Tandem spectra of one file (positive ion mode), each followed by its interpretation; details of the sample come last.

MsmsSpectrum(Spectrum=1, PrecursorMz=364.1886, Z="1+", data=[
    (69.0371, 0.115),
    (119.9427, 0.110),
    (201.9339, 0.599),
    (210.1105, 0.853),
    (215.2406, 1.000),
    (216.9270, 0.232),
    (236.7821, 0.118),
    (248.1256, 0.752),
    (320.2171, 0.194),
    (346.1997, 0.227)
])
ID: Unknown. Retention time: 1.3 min.

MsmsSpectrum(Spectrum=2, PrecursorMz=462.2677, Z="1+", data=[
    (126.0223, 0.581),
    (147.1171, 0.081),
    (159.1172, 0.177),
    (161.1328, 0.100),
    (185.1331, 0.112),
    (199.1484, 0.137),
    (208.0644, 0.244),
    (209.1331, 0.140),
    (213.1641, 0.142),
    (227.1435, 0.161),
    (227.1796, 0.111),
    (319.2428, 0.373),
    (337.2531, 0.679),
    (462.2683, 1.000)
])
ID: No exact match. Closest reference: Taurodeoxycholic acid, CC(CCC(=O)NCCS(=O)(=O)O)C1CCC2C3CCC4CC(O)CCC4(C)C3CC(O)C12C ([M+H-2H2O]+ 464.2829), shifted by -2.0157 (-H2). (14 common, 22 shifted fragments) That gives C26H40NO4S+. The formula is firmer than the structure. Retention time: 1.1 min.
Annotated peaks: 126.0223 = C2H8NO3S+ | 147.1171 = C11H15+ | 159.1172 = C12H15+ | 161.1328 = C12H17+ | 185.1331 = C14H17+ | 199.1484 = C15H19+ | 208.0644 = C7H14NO4S+ | 209.1331 = C16H17+ | 213.1641 = C16H21+ | 227.1435 = C16H19O+ | 227.1796 = C17H23+ | 319.2428 = C24H31+ | 337.2531 = C24H33O+ | 462.2683 = C26H40NO4S+ (precursor)

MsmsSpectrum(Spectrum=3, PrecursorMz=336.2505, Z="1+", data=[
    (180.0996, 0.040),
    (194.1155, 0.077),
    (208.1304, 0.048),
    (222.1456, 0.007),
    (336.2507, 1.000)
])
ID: Composition C18H35NNaO3+; not identified further. Another ion of the same compound would help confirm this. Confidence 0.98. Retention time: 1.6 min.
Annotated peaks: 180.0996 = C8H15NNaO2+ | 194.1155 = C9H17NNaO2+ | 336.2507 = C18H35NNaO3+ (precursor)

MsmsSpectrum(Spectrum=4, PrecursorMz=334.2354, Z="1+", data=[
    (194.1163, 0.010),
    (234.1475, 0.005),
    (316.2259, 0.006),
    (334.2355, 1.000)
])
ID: Composition C18H33NNaO3+; not identified further. Confidence 0.97. Retention time: 1.4 min.
Annotated peaks: 194.1163 = C9H17NNaO2+ | 234.1475 = C12H21NNaO2+ | 316.2259 = C18H31NNaO2+ (loss of H2O) | 334.2355 = C18H33NNaO3+ (precursor)

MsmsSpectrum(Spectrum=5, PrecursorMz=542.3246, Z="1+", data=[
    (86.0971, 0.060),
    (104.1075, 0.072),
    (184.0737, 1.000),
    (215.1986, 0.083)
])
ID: lysophosphatidylcholine; LPC 20:5; C28H48NO7P; [M+H]+. Double-bond position and branching are not determined. Retention time: 2.0 min.
Annotated peaks: 86.0971 = C5H12N+ | 104.1075 = C5H14NO+ | 184.0737 = C5H15NO4P+

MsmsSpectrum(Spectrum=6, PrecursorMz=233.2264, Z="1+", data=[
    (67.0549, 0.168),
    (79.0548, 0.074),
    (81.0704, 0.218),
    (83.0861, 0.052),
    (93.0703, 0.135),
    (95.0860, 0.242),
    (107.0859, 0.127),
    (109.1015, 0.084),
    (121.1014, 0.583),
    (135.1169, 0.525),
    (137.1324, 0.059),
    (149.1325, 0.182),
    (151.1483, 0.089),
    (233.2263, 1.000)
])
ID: Composition C17H29+; not identified further. Confidence 1.00. Retention time: 2.3 min.
Annotated peaks: 67.0549 = C5H7+ | 79.0548 = C6H7+ | 81.0704 = C6H9+ | 83.0861 = C6H11+ | 93.0703 = C7H9+ | 95.0860 = C7H11+ | 107.0859 = C8H11+ | 109.1015 = C8H13+ | 121.1014 = C9H13+ | 135.1169 = C10H15+ (loss of C7H14) | 137.1324 = C10H17+ (loss of C7H12) | 149.1325 = C11H17+ (loss of C6H12) | 151.1483 = C11H19+ (loss of C6H10) | 233.2263 = C17H29+ (precursor)

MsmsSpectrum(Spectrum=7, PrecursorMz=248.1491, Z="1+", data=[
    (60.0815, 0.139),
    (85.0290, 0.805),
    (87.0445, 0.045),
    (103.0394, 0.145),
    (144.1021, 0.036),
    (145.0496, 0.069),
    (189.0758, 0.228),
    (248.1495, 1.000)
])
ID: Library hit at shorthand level: CAR 4:0;O | C11H21NO5 | [M+H]+. Retention time: 1.1 min.
Annotated peaks: 60.0815 = C3H10N+ | 85.0290 = C4H5O2+ | 103.0394 = C4H7O3+ | 144.1021 = C7H14NO2+ | 189.0758 = C8H13O5+ (loss of C3H9N) | 248.1495 = C11H22NO5+ (precursor)

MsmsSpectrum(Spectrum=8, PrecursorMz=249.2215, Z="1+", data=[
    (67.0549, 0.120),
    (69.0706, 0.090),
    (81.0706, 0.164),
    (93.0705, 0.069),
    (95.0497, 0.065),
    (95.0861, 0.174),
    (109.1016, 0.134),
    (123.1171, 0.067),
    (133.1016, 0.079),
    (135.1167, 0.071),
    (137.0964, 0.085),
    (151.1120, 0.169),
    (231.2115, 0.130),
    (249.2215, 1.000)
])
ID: Composition C17H29O+; not identified further. Confidence 0.98. Retention time: 1.8 min.
Annotated peaks: 67.0549 = C5H7+ | 69.0706 = C5H9+ | 81.0706 = C6H9+ | 93.0705 = C7H9+ | 95.0497 = C6H7O+ | 95.0861 = C7H11+ | 109.1016 = C8H13+ | 123.1171 = C9H15+ | 133.1016 = C10H13+ | 135.1167 = C10H15+ | 137.0964 = C9H13O+ | 151.1120 = C10H15O+ (loss of C7H14) | 231.2115 = C17H27+ (loss of H2O) | 249.2215 = C17H29O+ (precursor)

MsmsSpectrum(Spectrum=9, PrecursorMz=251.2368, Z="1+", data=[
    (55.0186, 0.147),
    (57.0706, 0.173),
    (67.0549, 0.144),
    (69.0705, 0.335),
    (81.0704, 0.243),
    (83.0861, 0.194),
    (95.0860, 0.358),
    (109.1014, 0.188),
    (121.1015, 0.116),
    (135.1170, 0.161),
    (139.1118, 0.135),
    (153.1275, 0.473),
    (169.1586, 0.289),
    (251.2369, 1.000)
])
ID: Composition C17H31O+; not identified further. Confidence 1.00. Retention time: 2.1 min.
Annotated peaks: 55.0186 = C3H3O+ | 57.0706 = C4H9+ | 67.0549 = C5H7+ | 69.0705 = C5H9+ | 81.0704 = C6H9+ | 83.0861 = C6H11+ | 95.0860 = C7H11+ | 109.1014 = C8H13+ | 121.1015 = C9H13+ | 135.1170 = C10H15+ | 139.1118 = C9H15O+ | 153.1275 = C10H17O+ (loss of C7H14) | 169.1586 = C11H21O+ (loss of C6H10) | 251.2369 = C17H31O+ (precursor)

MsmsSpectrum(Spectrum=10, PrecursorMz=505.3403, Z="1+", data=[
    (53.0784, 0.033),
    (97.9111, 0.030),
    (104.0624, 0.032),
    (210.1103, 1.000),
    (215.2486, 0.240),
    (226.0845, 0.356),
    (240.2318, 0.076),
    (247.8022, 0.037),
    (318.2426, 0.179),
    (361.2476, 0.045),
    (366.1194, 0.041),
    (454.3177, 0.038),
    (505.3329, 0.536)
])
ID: No confident match or formula. Retention time: 2.3 min.

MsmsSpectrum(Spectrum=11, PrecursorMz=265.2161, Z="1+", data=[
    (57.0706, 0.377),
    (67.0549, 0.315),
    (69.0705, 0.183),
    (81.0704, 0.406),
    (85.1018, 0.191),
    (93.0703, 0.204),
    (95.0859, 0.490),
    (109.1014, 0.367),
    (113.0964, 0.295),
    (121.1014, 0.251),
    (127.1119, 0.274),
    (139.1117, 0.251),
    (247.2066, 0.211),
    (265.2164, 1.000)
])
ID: Composition C17H29O2+; not identified further. Likely class: Fatty Acyls. Confidence 1.00. Retention time: 1.8 min.
Annotated peaks: 57.0706 = C4H9+ | 67.0549 = C5H7+ | 69.0705 = C5H9+ | 81.0704 = C6H9+ | 85.1018 = C6H13+ | 93.0703 = C7H9+ | 95.0859 = C7H11+ | 109.1014 = C8H13+ | 113.0964 = C7H13O+ | 121.1014 = C9H13+ | 127.1119 = C8H15O+ | 139.1117 = C9H15O+ | 247.2066 = C17H27O+ (loss of H2O) | 265.2164 = C17H29O2+ (precursor)

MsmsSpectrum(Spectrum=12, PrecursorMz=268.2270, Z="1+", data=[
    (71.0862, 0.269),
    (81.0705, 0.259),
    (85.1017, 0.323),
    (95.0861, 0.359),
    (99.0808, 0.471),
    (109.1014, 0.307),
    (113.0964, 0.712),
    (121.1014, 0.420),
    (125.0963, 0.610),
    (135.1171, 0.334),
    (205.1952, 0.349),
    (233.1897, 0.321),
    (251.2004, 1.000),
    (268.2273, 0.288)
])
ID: Composition C16H30NO2+; not identified further. Confidence 0.99. Retention time: 1.7 min.
Annotated peaks: 71.0862 = C5H11+ | 81.0705 = C6H9+ | 85.1017 = C6H13+ | 95.0861 = C7H11+ | 99.0808 = C6H11O+ | 109.1014 = C8H13+ | 113.0964 = C7H13O+ | 121.1014 = C9H13+ | 125.0963 = C8H13O+ | 135.1171 = C10H15+ | 205.1952 = C15H25+ (loss of CH5NO2) | 251.2004 = C16H27O2+ (loss of NH3) | 268.2273 = C16H30NO2+ (precursor)

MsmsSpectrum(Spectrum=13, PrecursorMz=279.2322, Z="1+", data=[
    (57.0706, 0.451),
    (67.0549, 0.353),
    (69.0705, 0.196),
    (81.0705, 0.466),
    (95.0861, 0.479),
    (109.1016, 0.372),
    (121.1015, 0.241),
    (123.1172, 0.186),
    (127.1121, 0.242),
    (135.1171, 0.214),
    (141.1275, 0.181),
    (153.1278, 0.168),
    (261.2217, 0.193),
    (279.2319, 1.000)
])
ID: Composition C18H31O2+; not identified further. Confidence 1.00. Retention time: 2.0 min.
Annotated peaks: 57.0706 = C4H9+ | 67.0549 = C5H7+ | 69.0705 = C5H9+ | 81.0705 = C6H9+ | 95.0861 = C7H11+ | 109.1016 = C8H13+ | 121.1015 = C9H13+ | 123.1172 = C9H15+ | 127.1121 = C8H15O+ | 135.1171 = C10H15+ | 141.1275 = C9H17O+ | 153.1278 = C10H17O+ | 261.2217 = C18H29O+ (loss of H2O) | 279.2319 = C18H31O2+ (precursor)

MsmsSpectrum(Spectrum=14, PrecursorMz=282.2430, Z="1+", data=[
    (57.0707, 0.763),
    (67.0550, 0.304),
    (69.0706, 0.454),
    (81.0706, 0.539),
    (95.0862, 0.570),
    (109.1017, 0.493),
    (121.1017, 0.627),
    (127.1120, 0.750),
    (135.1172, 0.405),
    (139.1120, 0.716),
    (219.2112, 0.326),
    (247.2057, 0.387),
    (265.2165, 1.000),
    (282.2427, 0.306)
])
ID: Composition C17H32NO2+; not identified further. Confidence 0.95. Retention time: 1.9 min.
Annotated peaks: 57.0707 = C4H9+ | 67.0550 = C5H7+ | 69.0706 = C5H9+ | 81.0706 = C6H9+ | 95.0862 = C7H11+ | 109.1017 = C8H13+ | 121.1017 = C9H13+ | 127.1120 = C8H15O+ | 135.1172 = C10H15+ | 139.1120 = C9H15O+ | 219.2112 = C16H27+ (loss of CH5NO2) | 247.2057 = C17H27O+ (loss of H2O + NH3) | 265.2165 = C17H29O2+ (loss of NH3) | 282.2427 = C17H32NO2+ (precursor)

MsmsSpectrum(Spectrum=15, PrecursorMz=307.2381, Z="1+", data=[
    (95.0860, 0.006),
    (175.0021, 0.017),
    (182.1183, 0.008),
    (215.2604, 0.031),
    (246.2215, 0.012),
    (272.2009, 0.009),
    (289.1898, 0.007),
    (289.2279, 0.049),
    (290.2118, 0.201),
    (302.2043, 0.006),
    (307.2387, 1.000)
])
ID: C18H31N2O2+; most likely C18H30N2O2 as [M+H]+. No structure assigned. Confidence 0.70. Retention time: 1.3 min.
Annotated peaks: 246.2215 = C17H28N+ (loss of CH3NO2) | 272.2009 = C18H26NO+ (loss of H2O + NH3) | 289.2279 = C18H29N2O+ (loss of H2O) | 290.2118 = C18H28NO2+ (loss of NH3) | 307.2387 = C18H31N2O2+ (precursor)

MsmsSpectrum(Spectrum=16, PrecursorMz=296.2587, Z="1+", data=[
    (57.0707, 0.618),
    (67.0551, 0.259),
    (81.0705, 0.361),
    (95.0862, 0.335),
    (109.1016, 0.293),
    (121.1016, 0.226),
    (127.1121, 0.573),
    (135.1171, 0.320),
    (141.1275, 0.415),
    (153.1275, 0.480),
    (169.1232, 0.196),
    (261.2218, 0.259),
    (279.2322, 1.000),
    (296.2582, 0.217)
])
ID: Composition C18H34NO2+; not identified further. Confidence 0.98. Retention time: 2.0 min.
Annotated peaks: 57.0707 = C4H9+ | 67.0551 = C5H7+ | 81.0705 = C6H9+ | 95.0862 = C7H11+ | 109.1016 = C8H13+ | 121.1016 = C9H13+ | 127.1121 = C8H15O+ | 135.1171 = C10H15+ | 141.1275 = C9H17O+ | 153.1275 = C10H17O+ | 169.1232 = C10H17O2+ | 261.2218 = C18H29O+ (loss of H2O + NH3) | 279.2322 = C18H31O2+ (loss of NH3) | 296.2582 = C18H34NO2+ (precursor)

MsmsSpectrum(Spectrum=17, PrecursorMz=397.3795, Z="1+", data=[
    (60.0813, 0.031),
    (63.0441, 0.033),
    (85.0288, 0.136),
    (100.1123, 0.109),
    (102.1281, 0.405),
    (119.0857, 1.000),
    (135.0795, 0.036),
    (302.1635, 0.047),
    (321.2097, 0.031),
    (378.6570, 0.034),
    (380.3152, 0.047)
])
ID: Composition C24H49N2O2+; not identified further. Confidence 0.95. Retention time: 1.9 min.
Annotated peaks: 85.0288 = C4H5O2+ | 100.1123 = C6H14N+ | 102.1281 = C6H16N+ | 119.0857 = C9H11+

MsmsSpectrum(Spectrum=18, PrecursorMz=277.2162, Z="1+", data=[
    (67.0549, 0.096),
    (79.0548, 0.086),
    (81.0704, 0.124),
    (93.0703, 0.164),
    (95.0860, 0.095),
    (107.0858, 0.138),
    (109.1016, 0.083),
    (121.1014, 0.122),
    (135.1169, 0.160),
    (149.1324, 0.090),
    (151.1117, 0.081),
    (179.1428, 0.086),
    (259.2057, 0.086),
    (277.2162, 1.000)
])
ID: Composition C18H29O2+; not identified further. Confidence 1.00. Retention time: 1.8 min.
Annotated peaks: 67.0549 = C5H7+ | 79.0548 = C6H7+ | 81.0704 = C6H9+ | 93.0703 = C7H9+ | 95.0860 = C7H11+ | 107.0858 = C8H11+ | 109.1016 = C8H13+ | 121.1014 = C9H13+ | 135.1169 = C10H15+ | 149.1324 = C11H17+ | 151.1117 = C10H15O+ | 179.1428 = C12H19O+ (loss of C6H10O) | 259.2057 = C18H27O+ (loss of H2O) | 277.2162 = C18H29O2+ (precursor)

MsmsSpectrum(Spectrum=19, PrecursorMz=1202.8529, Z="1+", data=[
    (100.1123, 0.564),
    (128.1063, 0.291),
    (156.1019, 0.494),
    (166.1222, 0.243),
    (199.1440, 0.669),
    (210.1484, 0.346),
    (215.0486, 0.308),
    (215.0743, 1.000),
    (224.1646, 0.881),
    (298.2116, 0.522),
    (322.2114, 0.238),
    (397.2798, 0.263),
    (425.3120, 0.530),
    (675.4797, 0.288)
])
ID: Formula C62H111N11O12 ([M+H]+), rings plus double bonds: 13. No structure assigned. Retention time: 2.2 min.
Annotated peaks: 100.1123 = C6H14N+ | 156.1019 = C8H14NO2+ | 166.1222 = C8H14N4+• | 199.1440 = C10H19N2O2+ | 210.1484 = C10H18N4O+• | 224.1646 = C13H22NO2+ | 298.2116 = C11H24N9O+ | 322.2114 = C13H24N9O+

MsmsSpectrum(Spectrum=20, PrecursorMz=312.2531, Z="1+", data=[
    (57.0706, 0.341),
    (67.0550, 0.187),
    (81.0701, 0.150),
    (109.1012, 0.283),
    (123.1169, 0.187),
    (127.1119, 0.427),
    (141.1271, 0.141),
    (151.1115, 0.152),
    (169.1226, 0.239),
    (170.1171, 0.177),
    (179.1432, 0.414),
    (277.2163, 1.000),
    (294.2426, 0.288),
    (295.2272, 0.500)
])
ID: Composition C18H34NO3+; not identified further. Confidence 1.00. Retention time: 1.7 min.
Annotated peaks: 57.0706 = C4H9+ | 67.0550 = C5H7+ | 81.0701 = C6H9+ | 109.1012 = C8H13+ | 123.1169 = C9H15+ | 127.1119 = C8H15O+ | 141.1271 = C9H17O+ | 151.1115 = C10H15O+ | 169.1226 = C10H17O2+ | 179.1432 = C12H19O+ | 277.2163 = C18H29O2+ (loss of H2O + NH3) | 294.2426 = C18H32NO2+ (loss of H2O) | 295.2272 = C18H31O3+ (loss of NH3)

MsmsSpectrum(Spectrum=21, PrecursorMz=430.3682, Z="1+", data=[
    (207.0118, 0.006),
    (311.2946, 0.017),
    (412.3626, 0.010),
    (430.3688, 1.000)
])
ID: Composition C28H48NO2+; not identified further. Confidence 0.94. Retention time: 1.2 min.
Annotated peaks: 311.2946 = C20H39O2+ | 430.3688 = C28H48NO2+ (precursor)

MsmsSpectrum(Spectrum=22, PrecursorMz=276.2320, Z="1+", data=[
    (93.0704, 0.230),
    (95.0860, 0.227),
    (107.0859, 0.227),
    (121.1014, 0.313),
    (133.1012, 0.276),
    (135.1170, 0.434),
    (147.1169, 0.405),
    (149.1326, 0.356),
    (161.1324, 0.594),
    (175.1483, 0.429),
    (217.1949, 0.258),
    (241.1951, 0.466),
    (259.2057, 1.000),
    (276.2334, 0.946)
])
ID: Composition C18H30NO+; not identified further. Confidence 0.98. Retention time: 1.5 min.
Annotated peaks: 93.0704 = C7H9+ | 95.0860 = C7H11+ | 107.0859 = C8H11+ | 121.1014 = C9H13+ | 133.1012 = C10H13+ | 135.1170 = C10H15+ | 147.1169 = C11H15+ | 149.1326 = C11H17+ | 161.1324 = C12H17+ | 175.1483 = C13H19+ | 217.1949 = C16H25+ (loss of C2H5NO) | 241.1951 = C18H25+ (loss of H2O + NH3) | 259.2057 = C18H27O+ (loss of NH3) | 276.2334 = C18H30NO+ (precursor)

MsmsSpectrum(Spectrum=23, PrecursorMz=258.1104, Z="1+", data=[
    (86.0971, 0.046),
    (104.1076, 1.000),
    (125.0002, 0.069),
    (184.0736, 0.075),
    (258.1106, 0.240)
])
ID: [M+H]+ of Glycero-3-phosphocholine (C8H20NO6P); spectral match. C[N+](C)(C)CCOP(=O)([O-])OCC(O)CO. Retention time: 1.1 min.
Annotated peaks: 86.0971 = C5H12N+ | 104.1076 = C5H14NO+ | 125.0002 = C2H6O4P+ | 184.0736 = C5H15NO4P+ (loss of C3H6O2) | 258.1106 = C8H21NO6P+ (precursor)

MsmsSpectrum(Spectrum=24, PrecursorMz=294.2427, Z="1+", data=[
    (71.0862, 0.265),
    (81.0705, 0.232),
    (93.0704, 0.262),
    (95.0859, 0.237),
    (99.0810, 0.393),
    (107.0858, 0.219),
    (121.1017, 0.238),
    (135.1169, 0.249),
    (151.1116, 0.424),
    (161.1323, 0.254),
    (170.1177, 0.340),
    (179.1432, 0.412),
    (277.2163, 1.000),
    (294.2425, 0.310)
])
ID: Composition C18H32NO2+; not identified further. Confidence 1.00. Retention time: 1.8 min.
Annotated peaks: 71.0862 = C5H11+ | 81.0705 = C6H9+ | 93.0704 = C7H9+ | 95.0859 = C7H11+ | 99.0810 = C6H11O+ | 107.0858 = C8H11+ | 121.1017 = C9H13+ | 135.1169 = C10H15+ | 151.1116 = C10H15O+ | 161.1323 = C12H17+ | 170.1177 = C9H16NO2+ | 179.1432 = C12H19O+ | 277.2163 = C18H29O2+ (loss of NH3) | 294.2425 = C18H32NO2+ (precursor)

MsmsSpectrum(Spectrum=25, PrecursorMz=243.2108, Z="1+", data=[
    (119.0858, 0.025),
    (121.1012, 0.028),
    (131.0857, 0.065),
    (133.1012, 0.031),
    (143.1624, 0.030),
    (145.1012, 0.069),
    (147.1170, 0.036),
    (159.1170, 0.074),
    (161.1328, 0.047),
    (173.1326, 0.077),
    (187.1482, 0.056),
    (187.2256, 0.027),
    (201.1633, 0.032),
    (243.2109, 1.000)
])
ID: Composition C18H27+; not identified further. Confidence 1.00. Retention time: 2.3 min.
Annotated peaks: 119.0858 = C9H11+ | 121.1012 = C9H13+ | 131.0857 = C10H11+ | 133.1012 = C10H13+ | 145.1012 = C11H13+ (loss of C7H14) | 147.1170 = C11H15+ (loss of C7H12) | 159.1170 = C12H15+ (loss of C6H12) | 161.1328 = C12H17+ (loss of C6H10) | 173.1326 = C13H17+ (loss of C5H10) | 187.1482 = C14H19+ (loss of C4H8) | 243.2109 = C18H27+ (precursor)
Structure candidates for C18H28O [M+H-H2O]+, most likely first: CCC=CCC=CCC=CC=CC(O)CC=CCC (in silico) 4% | CCC=CCC=CC=CC(O)CC=CCC=CCC (in silico) 3% | CCC=CCC=CCC=CCC=CC=CC(O)CC (in silico) 3% | something else 90%

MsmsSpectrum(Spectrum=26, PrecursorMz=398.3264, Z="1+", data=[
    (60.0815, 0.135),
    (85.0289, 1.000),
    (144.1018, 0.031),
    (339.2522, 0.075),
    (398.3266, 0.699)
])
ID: acylcarnitine; CAR 16:1; C23H43NO4; [M+H]+. Double-bond position and branching are not determined. Retention time: 2.4 min.
Annotated peaks: 60.0815 = C3H10N+ | 85.0289 = C4H5O2+ | 398.3266 = C23H44NO4+ (precursor)

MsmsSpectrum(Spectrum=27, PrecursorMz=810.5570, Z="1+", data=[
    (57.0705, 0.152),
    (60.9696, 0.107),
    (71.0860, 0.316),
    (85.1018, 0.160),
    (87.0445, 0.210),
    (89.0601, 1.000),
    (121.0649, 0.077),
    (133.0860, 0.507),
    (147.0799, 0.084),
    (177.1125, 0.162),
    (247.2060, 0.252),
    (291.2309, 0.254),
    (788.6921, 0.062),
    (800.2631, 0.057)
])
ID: C41H80NO14+; most likely C41H76O14 as [M+NH4]+. No structure assigned. Confidence 0.93. Retention time: 2.3 min.
Annotated peaks: 57.0705 = C4H9+ | 71.0860 = C5H11+ | 85.1018 = C6H13+ | 87.0445 = C4H7O2+ | 89.0601 = C4H9O2+ | 121.0649 = C8H9O+ | 133.0860 = C6H13O3+ | 177.1125 = C8H17O4+ | 247.2060 = C17H27O+
Structure candidates for C41H76O14 [M+NH4]+, most likely first: CCCCCCCCCc1ccc(OCCOCCOCCOCCOCCOCCOCCOCCOCCOCCOCCOCCOCCO)cc1 46% | CCCCCCC(C)(C)c1ccc(OCCOCCOCCOCCOCCOCCOCCOCCOCCOCCOCCOCCOCCO)cc1 7% | CCC(C)CCC(CC)c1ccc(OCCOCCOCCOCCOCCOCCOCCOCCOCCOCCOCCOCCOCCO)cc1 5% | CCCCCC(C)(CC)c1ccc(OCCOCCOCCOCCOCCOCCOCCOCCOCCOCCOCCOCCOCCO)cc1 4% | something else 38%

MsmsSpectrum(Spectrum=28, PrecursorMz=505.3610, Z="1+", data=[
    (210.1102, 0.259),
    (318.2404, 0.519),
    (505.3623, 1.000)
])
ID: Composition C27H50N2NaO5+; not identified further. Confidence 0.93. Retention time: 1.5 min.
Annotated peaks: 210.1102 = C9H17NNaO3+ | 318.2404 = C18H33NNaO2+ | 505.3623 = C27H50N2NaO5+ (precursor)

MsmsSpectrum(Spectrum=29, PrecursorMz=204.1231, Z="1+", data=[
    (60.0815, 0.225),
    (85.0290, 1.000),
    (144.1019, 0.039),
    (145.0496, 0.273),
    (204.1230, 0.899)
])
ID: Composition C9H18NO4+; not identified further. Confidence 1.00. Retention time: 1.1 min.
Annotated peaks: 60.0815 = C3H10N+ | 85.0290 = C4H5O2+ | 145.0496 = C6H9O4+ (loss of C3H9N) | 204.1230 = C9H18NO4+ (precursor)

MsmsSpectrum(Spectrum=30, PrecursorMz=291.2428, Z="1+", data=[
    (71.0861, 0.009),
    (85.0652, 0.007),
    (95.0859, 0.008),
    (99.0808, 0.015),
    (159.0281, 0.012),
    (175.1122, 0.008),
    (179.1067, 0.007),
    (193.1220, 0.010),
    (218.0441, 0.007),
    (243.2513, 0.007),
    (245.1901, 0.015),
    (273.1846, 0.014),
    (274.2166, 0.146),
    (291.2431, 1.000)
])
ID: C18H31N2O+ fits the precursor and fragments; [M+H]+ of C18H30N2O. Structure not assigned. Retention time: 1.5 min.
Annotated peaks: 71.0861 = C5H11+ | 85.0652 = C5H9O+ | 95.0859 = C7H11+ | 99.0808 = C6H11O+ | 175.1122 = C12H15O+ | 245.1901 = C17H25O+ (loss of CH6N2) | 274.2166 = C18H28NO+ (loss of NH3) | 291.2431 = C18H31N2O+ (precursor)

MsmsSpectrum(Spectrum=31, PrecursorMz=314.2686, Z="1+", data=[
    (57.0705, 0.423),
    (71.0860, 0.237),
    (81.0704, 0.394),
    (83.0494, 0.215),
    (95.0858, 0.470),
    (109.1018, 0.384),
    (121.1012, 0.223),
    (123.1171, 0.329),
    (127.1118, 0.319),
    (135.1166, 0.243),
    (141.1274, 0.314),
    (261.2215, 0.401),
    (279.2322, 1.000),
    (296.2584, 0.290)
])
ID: Composition C18H36NO3+; not identified further. Confidence 1.00. Retention time: 1.6 min.
Annotated peaks: 57.0705 = C4H9+ | 71.0860 = C5H11+ | 81.0704 = C6H9+ | 83.0494 = C5H7O+ | 95.0858 = C7H11+ | 109.1018 = C8H13+ | 121.1012 = C9H13+ | 123.1171 = C9H15+ | 127.1118 = C8H15O+ | 135.1166 = C10H15+ | 141.1274 = C9H17O+ | 261.2215 = C18H29O+ (loss of 2 H2O + NH3) | 279.2322 = C18H31O2+ (loss of H2O + NH3) | 296.2584 = C18H34NO2+ (loss of H2O)

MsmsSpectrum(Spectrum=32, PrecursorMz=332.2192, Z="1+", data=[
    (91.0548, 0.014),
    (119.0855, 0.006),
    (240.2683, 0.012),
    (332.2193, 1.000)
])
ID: Composition C18H31NNaO3+; not identified further. Another ion of the same compound would help confirm this. Confidence 0.98. Retention time: 1.4 min.
Annotated peaks: 91.0548 = C7H7+ | 119.0855 = C9H11+ | 332.2193 = C18H31NNaO3+ (precursor)

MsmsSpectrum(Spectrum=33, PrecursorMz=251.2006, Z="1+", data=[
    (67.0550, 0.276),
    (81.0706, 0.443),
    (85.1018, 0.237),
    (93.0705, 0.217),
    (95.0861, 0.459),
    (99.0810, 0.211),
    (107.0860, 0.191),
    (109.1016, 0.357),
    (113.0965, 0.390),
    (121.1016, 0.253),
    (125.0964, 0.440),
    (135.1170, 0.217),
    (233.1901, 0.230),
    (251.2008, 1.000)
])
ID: Composition C16H27O2+; not identified further. Confidence 1.00. Retention time: 1.7 min.
Annotated peaks: 67.0550 = C5H7+ | 81.0706 = C6H9+ | 85.1018 = C6H13+ | 93.0705 = C7H9+ | 95.0861 = C7H11+ | 99.0810 = C6H11O+ | 107.0860 = C8H11+ | 109.1016 = C8H13+ | 113.0965 = C7H13O+ | 121.1016 = C9H13+ | 125.0964 = C8H13O+ | 135.1170 = C10H15+ | 233.1901 = C16H25O+ (loss of H2O) | 251.2008 = C16H27O2+ (precursor)

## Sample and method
Source: Mus musculus
Acquired on: Thermo Q Exactive HF-X Orbitrap
Method: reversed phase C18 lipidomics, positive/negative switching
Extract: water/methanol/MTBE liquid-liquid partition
Material: liver
Strain: C57BL/6J
Genotype: p53 K316P mutant
Run details: chromatography: Reversed phase; Acquity BEH C18 (100 x 2.1mm, 1.7um)
Project: p53 K316P mutation results in increased liver triglyceride levels and increased rates of de novo lipogenesis.
Accession: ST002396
